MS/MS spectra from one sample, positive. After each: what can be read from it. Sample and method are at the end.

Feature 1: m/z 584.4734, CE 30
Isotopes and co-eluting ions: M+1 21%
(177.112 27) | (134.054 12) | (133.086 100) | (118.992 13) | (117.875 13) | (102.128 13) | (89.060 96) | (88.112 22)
The ion is C30H66NO9+. Estimated probability 0.97. Eluted at 20.9 min.
Annotated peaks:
  177.112 C8H17O4+
  133.086 C6H13O3+
  89.060 C4H9O2+

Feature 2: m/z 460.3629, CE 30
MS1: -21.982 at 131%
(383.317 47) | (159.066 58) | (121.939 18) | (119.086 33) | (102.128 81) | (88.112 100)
The ion is C25H50NO6+. Estimated probability 0.96. Eluted at 20.9 min.
Annotated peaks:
  159.066 C7H11O4+

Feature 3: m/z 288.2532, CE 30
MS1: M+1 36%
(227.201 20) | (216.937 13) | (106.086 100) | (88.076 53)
Lauryl diethanolamide, CCCCCCCCCCCC(=O)N(CCO)CCO or a close isomer (C16H33NO3, [M+H]+). Likely class: Fatty Acyls. Estimated probability 0.99. Eluted at 20.9 min.
Chance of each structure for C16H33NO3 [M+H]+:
  16% Lauryl diethanolamide, CCCCCCCCCCCC(=O)N(CCO)CCO
  84% other
Annotated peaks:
  227.201 C14H27O2+
  106.086 C4H12NO2+
  88.076 C4H10NO+

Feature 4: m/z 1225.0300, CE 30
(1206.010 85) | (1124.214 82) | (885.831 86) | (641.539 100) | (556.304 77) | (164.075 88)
Not annotated. Eluted at 20.9 min.

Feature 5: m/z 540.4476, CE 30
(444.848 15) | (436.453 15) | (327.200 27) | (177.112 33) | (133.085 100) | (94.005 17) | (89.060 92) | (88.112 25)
The ion is C28H62NO8+. Likely class: Organooxygen compounds. Estimated probability 0.98. Eluted at 20.9 min.
Annotated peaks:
  327.200 C14H31O8+

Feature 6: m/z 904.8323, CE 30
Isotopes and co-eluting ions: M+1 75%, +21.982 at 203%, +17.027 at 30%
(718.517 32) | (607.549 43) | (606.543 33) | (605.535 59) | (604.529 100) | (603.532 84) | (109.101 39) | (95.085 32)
The ion is C57H110NO6+. Likely class: Glycerolipids. Estimated probability 0.94. Eluted at 21.0 min.
Annotated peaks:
  606.543 C38H72NO4+
  605.535 C38H71NO4+•
  604.529 C38H70NO4+
  109.101 C8H13+
  95.085 C7H11+

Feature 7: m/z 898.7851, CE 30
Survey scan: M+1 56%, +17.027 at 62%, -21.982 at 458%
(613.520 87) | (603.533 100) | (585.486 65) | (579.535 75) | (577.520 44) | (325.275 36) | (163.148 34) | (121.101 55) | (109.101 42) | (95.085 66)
The ion is C57H104NO6+. Likely class: Glycerolipids. Estimated probability 0.99. Eluted at 21.0 min.
Annotated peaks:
  603.533 C39H71O4+
  585.486 C38H65O4+
  579.535 C37H71O4+
  577.520 C40H67NO+•
  325.275 C23H35N+•
  163.148 C12H19+
  121.101 C9H13+
  109.101 C8H13+
  95.085 C7H11+

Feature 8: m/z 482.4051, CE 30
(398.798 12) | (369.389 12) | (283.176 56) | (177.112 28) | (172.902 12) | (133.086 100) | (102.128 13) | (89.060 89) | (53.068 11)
C25H56NO7+; most likely C25H52O7 as [M+NH4]+. No structure assigned. Likely class: Organooxygen compounds. Estimated probability 0.92. Eluted at 21.0 min.
Chance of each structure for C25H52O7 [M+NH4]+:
  28% CCCCCCCCCCCCCOCCOCCOCCOCCOCCOCCO
  6% CCCCCCCCCCCC(C)OCCOCCOCCOCCOCCOCCO (in silico)
  66% other

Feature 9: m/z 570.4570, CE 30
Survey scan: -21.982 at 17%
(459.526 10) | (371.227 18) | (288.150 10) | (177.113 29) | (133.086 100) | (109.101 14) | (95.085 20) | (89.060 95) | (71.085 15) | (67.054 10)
C29H64NO9+; most likely C29H60O9 as [M+NH4]+. No structure assigned. Likely class: Organooxygen compounds. Estimated probability 0.92. Eluted at 21.0 min.
Chance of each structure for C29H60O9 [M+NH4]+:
  26% CCCCCCCCCCCC(C)OCCOCCOCCOCCOCCOCCOCCOCCO
  14% CCCCCCCCCCCCCOCCOCCOCCOCCOCCOCCOCCOCCO
  4% CCCCCCCCCCC(CC)OCCOCCOCCOCCOCCOCCOCCOCCO (in silico)
  3% CCCCCCC(CCCCCC)OCCOCCOCCOCCOCCOCCOCCOCCO (in silico)
  53% other
Annotated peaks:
  371.227 C16H35O9+
  177.113 C8H17O4+
  133.086 C6H13O3+
  109.101 C8H13+
  95.085 C7H11+
  89.060 C4H9O2+
  71.085 C5H11+
  67.054 C5H7+

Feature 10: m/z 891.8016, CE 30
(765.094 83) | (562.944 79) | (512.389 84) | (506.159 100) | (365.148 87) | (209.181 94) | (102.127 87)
Unassigned. Eluted at 21.0 min.

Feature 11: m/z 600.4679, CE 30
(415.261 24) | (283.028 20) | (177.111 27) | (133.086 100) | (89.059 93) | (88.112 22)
The ion is C30H66NO10+. Likely class: Organooxygen compounds. Estimated probability 1.00. Eluted at 21.0 min.
Annotated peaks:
  133.086 C6H13O3+
  89.059 C4H9O2+

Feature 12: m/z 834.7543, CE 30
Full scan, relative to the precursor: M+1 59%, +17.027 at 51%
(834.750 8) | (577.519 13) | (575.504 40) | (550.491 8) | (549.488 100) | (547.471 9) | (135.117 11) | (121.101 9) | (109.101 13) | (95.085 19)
[M+NH4]+ of TG 49:2, C52H96O6 (rule-based lipid annotation). Sum composition; the individual chains are not resolved. Eluted at 21.0 min.
Annotated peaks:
  834.750 precursor
  577.519 C37H69O4+
  575.504 C37H67O4+
  549.488 C35H65O4+
  547.471 C35H63O4+
  135.117 C10H15+
  121.101 C9H13+
  109.101 C8H13+
  95.085 C7H11+

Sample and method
Sample origin: Caenorhabditis elegans
MS platform: Thermo Orbitrap ID-X Tribrid
Medium: NGM plates with OP50, 51 mM NaCl
Genotype: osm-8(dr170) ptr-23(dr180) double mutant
Time: day 1 adult
Method: positive mode lipidomics, C18
Material: whole worms (day 1 adults)
Sample metadata: sample source: C.Elegans tissue
Data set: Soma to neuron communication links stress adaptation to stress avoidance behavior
